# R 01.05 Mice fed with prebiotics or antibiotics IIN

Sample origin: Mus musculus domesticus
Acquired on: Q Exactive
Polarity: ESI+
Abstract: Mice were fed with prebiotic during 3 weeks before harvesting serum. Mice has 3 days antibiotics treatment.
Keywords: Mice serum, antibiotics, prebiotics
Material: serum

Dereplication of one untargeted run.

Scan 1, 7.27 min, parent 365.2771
53.9066 5
57.0707 6 C4H9+
126.0528 17 C4H9NNaO2+
201.0479 7
240.2305 14
262.2141 8 C15H29NNaO+
307.2725 13 C17H36N2NaO+ (loss of C2H2O2)
365.2767 100 C19H38N2NaO3+ precursor
What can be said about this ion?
[M+Na]+ of C19H38N2O3: Lauramidopropyl betaine, CCCCCCCCCCCC(=O)NCCC[N+](C)(C)CC(=O)[O-], or an isomer much like it. Likely class: Carboxylic acids and derivatives. Confidence 0.91.
Structure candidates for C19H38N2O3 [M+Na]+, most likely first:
0.91 Lauramidopropyl betaine, CCCCCCCCCCCC(=O)NCCC[N+](C)(C)CC(=O)[O-]
0.09 other

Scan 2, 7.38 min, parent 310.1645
55.0186 17 C3H3O+
55.0551 8 C4H7+
67.0549 20 C5H7+
76.0722 5
79.0550 10 C6H7+
81.0705 51 C6H9+
87.0329 5
91.0545 9 C7H7+
93.0703 10 C7H9+
95.0500 29 C6H7O+
100.0399 12 C4H6NO2+
105.0700 11 C8H9+
107.0859 9 C8H11+
109.0652 12 C7H9O+
123.1170 14 C9H15+
133.1012 8 C10H13+
134.0603 6 C8H8NO+
148.0760 14 C9H10NO+
149.8611 5
151.1117 35 C10H15O+
162.0549 8 C9H8NO2+
180.0650 6
204.1376 7
236.0856 4
250.1434 7
292.1542 58 C16H22NO4+ (loss of H2O)
305.7562 5
310.1645 100 C16H24NO5+ precursor
Annotation?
Ion formula C16H24NO5+; adduct and structure open. Confidence 0.99.

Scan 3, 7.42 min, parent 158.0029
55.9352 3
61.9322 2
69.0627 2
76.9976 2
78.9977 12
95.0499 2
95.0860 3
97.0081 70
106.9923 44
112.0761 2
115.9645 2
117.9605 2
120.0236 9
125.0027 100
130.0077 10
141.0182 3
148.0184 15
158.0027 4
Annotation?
No confident match or formula.

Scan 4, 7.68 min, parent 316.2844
57.0707 17 C4H9+
68.9356 4
68.9447 4
70.0659 13 C4H8N+
71.0863 5 C5H11+
73.0291 38 C3H5O2+
88.0762 18 C4H10NO+
102.0920 5 C5H12NO+
108.8495 4
244.2635 11 C15H34NO+ (loss of C3H4O2)
270.2777 10
316.2843 100 C18H38NO3+ precursor
Annotation?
Ion formula C18H38NO3+; adduct and structure open. Confidence 0.99.

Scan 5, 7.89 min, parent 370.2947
57.0343 3
57.0707 1
60.0816 13 C3H10N+
69.0707 2
79.0547 1
81.0706 1
85.0290 100 C4H5O2+
93.0704 2
95.0859 1
97.0653 2
109.1015 1
121.1010 1
144.1017 2
191.1804 1
311.2220 1
370.2951 40 C21H40NO4+ precursor
Best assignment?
[M+H]+ of CAR 14:1, C21H39NO4 (rule-based lipid annotation). Double-bond position and branching are not determined.

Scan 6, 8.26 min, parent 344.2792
57.0706 11 C4H9+
73.0291 93 C3H5O2+
177.0721 7
298.2733 15
344.2791 100 C19H38NO4+ precursor
Annotation?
Ion formula C19H38NO4+; adduct and structure open. Confidence 0.97.

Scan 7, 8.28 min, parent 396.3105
55.0550 7 C4H7+
60.0815 17 C3H10N+
63.9377 3
69.0707 6 C5H9+
81.0706 4 C6H9+
85.0290 100 C4H5O2+
95.0862 4
205.0460 3
331.4113 3
396.3101 48 C23H42NO4+ precursor
What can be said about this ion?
Ion formula C23H42NO4+; adduct and structure open. Likely class: Fatty Acyls. Confidence 1.00.

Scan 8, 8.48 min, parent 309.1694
55.0186 10 C3H3O+
55.0551 9 C4H7+
57.0707 7 C4H9+
59.0501 6 C3H7O+
71.0862 45 C5H11+
79.0550 8 C6H7+
81.0705 9 C6H9+
85.0291 12 C4H5O2+
91.0548 10 C7H7+
93.0704 6 C7H9+
95.0859 6 C7H11+
99.0810 16 C6H11O+
105.0703 19 C8H9+
117.0702 11 C9H9+
119.0856 7 C9H11+
125.0599 8 C7H9O2+
129.0702 13 C10H9+
133.0653 7 C9H9O+
143.0857 6 C11H11+
147.0803 47 C10H11O+
171.0812 7
175.0754 11 C11H11O2+
203.1443 9 C14H19O+
207.1380 100 C13H19O2+
217.1589 9 C15H21O+ (loss of C2H4O4)
245.1530 39
263.1643 41 C16H23O3+ (loss of CH2O2)
273.1484 17 C17H21O3+ (loss of 2 H2O)
291.1588 78
309.1685 12 C17H25O5+ precursor
Which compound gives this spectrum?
Ion formula C17H25O5+; adduct and structure open. Confidence 1.00.
